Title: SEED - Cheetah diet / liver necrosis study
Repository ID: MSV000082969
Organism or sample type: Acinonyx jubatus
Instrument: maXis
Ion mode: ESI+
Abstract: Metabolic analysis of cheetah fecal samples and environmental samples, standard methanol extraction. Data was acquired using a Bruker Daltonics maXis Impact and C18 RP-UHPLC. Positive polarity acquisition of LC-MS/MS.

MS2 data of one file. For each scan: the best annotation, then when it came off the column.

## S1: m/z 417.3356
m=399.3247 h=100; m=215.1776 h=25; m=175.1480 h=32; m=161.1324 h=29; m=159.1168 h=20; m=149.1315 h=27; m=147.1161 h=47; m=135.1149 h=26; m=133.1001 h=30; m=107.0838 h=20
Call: Composition C27H45O3+; not identified further. Retention time: 6.7 min.
Fragment ions: 133.1001 = C10H13+; 147.1161 = C11H15+; 149.1315 = C11H17+; 159.1168 = C12H15+; 161.1324 = C12H17+; 175.1480 = C13H19+; 215.1776 = C16H23+; 399.3247 = C27H43O2+

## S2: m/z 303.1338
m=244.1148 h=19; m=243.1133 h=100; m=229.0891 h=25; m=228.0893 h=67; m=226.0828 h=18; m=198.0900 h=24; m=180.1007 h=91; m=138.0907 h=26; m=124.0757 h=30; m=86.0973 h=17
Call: Ion C16H19N2O4+; neutral C16H18N2O4, RDBE 9; structure open. Retention time: 3.2 min.
Fragment ions: 124.0757 = C7H10NO+; 138.0907 = C8H12NO+; 180.1007 = C10H14NO2+; 198.0900 = C13H12NO+; 228.0893 = C13H12N2O2+•; 243.1133 = C14H15N2O2+

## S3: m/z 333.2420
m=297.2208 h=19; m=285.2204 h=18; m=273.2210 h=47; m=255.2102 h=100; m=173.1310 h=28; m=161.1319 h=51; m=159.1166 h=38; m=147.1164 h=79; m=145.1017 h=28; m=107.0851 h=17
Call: Composition C21H33O3+; not identified further. Retention time: 4.2 min.
Candidates for C21H32O3 [M+H]+, with the chance of each: 17alpha-hydroxypregnenolone, CC(=O)C1(O)CCC2C3CC=C4CC(O)CCC4(C)C3CCC21C: 0.24; CC(=O)C12OC1CC1C3CCC4CC(O)CCC4(C)C3CCC12C: 0.08; Epiandrosterone acetate, CC(=O)OC1CCC2(C)C(CCC3C4CCC(=O)C4(C)CCC32)C1: 0.07; Dihydrotestosterone acetate, CC(=O)OC1CCC2C3CCC4CC(=O)CCC4(C)C3CCC12C: 0.05; CC(=O)OC1CCC2C3CCC4CC(=O)CCC4C3(C)CCC12C: 0.05; none of these: 0.51
Fragment ions: 107.0851 = C8H11+; 145.1017 = C11H13+; 147.1164 = C11H15+; 159.1166 = C12H15+; 161.1319 = C12H17+; 173.1310 = C13H17+; 255.2102 = C19H27+; 273.2210 = C19H29O+; 285.2204 = C20H29O+; 297.2208 = C21H29O+

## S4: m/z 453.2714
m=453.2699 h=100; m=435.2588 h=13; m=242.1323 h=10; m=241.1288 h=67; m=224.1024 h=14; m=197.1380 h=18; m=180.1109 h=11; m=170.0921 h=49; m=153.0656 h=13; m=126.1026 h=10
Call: C22H37N4O6+; most likely C22H36N4O6 as [M+H]+. No structure assigned. Likely class: Peptidomimetics. Retention time: 3.8 min.
Candidates for C22H36N4O6 [M+H]+, with the chance of each: Cn1cncc1CC(NC(=O)CCNC(=O)CCCCCCCCCCC(=O)O)C(=O)O (in silico): 0.22; none of these: 0.78
Fragment ions: 126.1026 = C6H12N3+; 153.0656 = C7H9N2O2+; 170.0921 = C7H12N3O2+; 224.1024 = C10H14N3O3+; 241.1288 = C10H17N4O3+; 435.2588 = C22H35N4O5+; 453.2699 = C22H37N4O6+ (precursor)

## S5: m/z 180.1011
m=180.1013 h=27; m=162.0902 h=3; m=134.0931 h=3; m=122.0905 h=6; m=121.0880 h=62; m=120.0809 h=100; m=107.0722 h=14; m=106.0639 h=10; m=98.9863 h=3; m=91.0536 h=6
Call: C10H14NO2+; most likely C10H13NO2 as [M+H]+. No structure assigned. Likely class: Pyridines and derivatives. Retention time: 4.3 min.
Fragment ions: 91.0536 = C7H7+; 106.0639 = C7H8N+; 107.0722 = C7H9N+•; 120.0809 = C8H10N+; 121.0880 = C8H11N+•; 180.1013 = C10H14NO2+ (precursor)

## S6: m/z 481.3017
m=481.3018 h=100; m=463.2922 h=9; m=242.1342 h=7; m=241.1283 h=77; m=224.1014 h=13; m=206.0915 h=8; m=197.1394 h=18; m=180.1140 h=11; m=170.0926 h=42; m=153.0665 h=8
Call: C24H41N4O6+; most likely C24H40N4O6 as [M+H]+. No structure assigned. Retention time: 4.3 min.
Candidates for C24H40N4O6 [M+H]+, with the chance of each: Cn1cncc1CC(NC(=O)CCNC(=O)CCCCCCCCCCCCC(=O)O)C(=O)O (in silico): 0.25; none of these: 0.75
Fragment ions: 170.0926 = C7H12N3O2+; 180.1140 = C11H16O2+•; 197.1394 = C9H17N4O+; 206.0915 = C10H12N3O2+; 224.1014 = C10H14N3O3+; 241.1283 = C10H17N4O3+; 463.2922 = C24H39N4O5+; 481.3018 = C24H41N4O6+ (precursor)

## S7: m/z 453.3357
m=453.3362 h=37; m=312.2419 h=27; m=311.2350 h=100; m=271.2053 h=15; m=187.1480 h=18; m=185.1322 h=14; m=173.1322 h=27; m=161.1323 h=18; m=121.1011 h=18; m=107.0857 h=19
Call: Composition C30H45O3+; not identified further. Likely class: Prenol lipids. Retention time: 7.3 min.
Fragment ions: 107.0857 = C8H11+; 121.1011 = C9H13+; 161.1323 = C12H17+; 173.1322 = C13H17+; 185.1322 = C14H17+; 187.1480 = C14H19+; 271.2053 = C19H27O+; 311.2350 = C22H31O+; 453.3362 = C30H45O3+ (precursor)

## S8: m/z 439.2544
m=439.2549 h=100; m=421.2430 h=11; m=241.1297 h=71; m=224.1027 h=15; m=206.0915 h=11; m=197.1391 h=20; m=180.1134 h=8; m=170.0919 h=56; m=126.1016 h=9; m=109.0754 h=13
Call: C21H35N4O6+; most likely C21H34N4O6 as [M+H]+. No structure assigned. Retention time: 3.5 min.
Fragment ions: 109.0754 = C6H9N2+; 126.1016 = C6H12N3+; 170.0919 = C7H12N3O2+; 180.1134 = C9H14N3O+; 197.1391 = C9H17N4O+; 206.0915 = C10H12N3O2+; 224.1027 = C10H14N3O3+; 241.1297 = C10H17N4O3+; 421.2430 = C21H33N4O5+; 439.2549 = C21H35N4O6+ (precursor)

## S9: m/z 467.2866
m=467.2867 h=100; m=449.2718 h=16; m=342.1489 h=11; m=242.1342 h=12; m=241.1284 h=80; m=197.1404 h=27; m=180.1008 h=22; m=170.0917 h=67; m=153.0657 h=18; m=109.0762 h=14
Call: C23H39N4O6+; most likely C23H38N4O6 as [M+H]+. No structure assigned. Retention time: 4.1 min.
Candidates for C23H38N4O6 [M+H]+, with the chance of each: Cn1cncc1CC(NC(=O)CCNC(=O)CCCCCCCCCCCC(=O)O)C(=O)O (in silico): 0.22; none of these: 0.78
Fragment ions: 109.0762 = C6H9N2+; 153.0657 = C7H9N2O2+; 170.0917 = C7H12N3O2+; 180.1008 = C10H14NO2+; 241.1284 = C10H17N4O3+; 467.2867 = C23H39N4O6+ (precursor)

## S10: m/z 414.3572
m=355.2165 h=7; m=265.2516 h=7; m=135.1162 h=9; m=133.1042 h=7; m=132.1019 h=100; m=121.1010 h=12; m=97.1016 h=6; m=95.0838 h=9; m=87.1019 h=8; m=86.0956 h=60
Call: Composition C24H48NO4+; not identified further. Retention time: 7.3 min.
Fragment ions: 86.0956 = C5H12N+; 97.1016 = C7H13+; 121.1010 = C9H13+; 132.1019 = C6H14NO2+; 135.1162 = C10H15+; 265.2516 = C18H33O+

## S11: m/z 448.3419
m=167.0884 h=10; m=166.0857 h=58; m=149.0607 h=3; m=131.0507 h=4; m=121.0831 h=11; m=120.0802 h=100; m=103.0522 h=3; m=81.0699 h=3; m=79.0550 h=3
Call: Composition C27H46NO4+; not identified further. Likely class: Carboxylic acids and derivatives. Retention time: 7.3 min.
Fragment ions: 120.0802 = C8H10N+; 166.0857 = C9H12NO2+

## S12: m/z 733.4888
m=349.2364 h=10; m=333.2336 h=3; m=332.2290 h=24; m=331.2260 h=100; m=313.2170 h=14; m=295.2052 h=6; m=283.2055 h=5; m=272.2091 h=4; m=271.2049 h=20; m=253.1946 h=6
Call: Composition C42H69O10+; not identified further. Likely class: Steroids and steroid derivatives. Retention time: 4.4 min.
Candidates for C21H34O5 [2M+H]+, with the chance of each: Cortolone, CC12CCC(O)CC1CCC1C2C(=O)CC2(C)C1CCC2(O)C(O)CO: 0.30; none of these: 0.70
Fragment ions: 253.1946 = C19H25+; 271.2049 = C19H27O+; 283.2055 = C20H27O+; 295.2052 = C21H27O+; 313.2170 = C21H29O2+; 331.2260 = C21H31O3+; 349.2364 = C21H33O4+

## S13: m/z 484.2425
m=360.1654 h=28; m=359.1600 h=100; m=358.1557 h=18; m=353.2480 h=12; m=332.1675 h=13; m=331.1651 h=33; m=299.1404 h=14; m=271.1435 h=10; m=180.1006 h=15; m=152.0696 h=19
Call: Composition C26H34N3O6+; not identified further. Retention time: 4.5 min.
Fragment ions: 152.0696 = C8H10NO2+; 180.1006 = C10H14NO2+; 271.1435 = C16H19N2O2+; 331.1651 = C18H23N2O4+; 353.2480 = C24H33O2+; 358.1557 = C24H22O3+•; 359.1600 = C19H23N2O5+

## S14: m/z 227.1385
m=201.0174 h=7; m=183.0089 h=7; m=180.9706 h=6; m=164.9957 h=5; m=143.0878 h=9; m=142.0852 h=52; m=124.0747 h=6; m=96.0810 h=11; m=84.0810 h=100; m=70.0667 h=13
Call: C11H19N2O3+; most likely C11H18N2O3 as [M+H]+. No structure assigned. Retention time: 0.4 min.
Fragment ions: 84.0810 = C5H10N+; 96.0810 = C6H10N+; 124.0747 = C7H10NO+; 142.0852 = C7H12NO2+
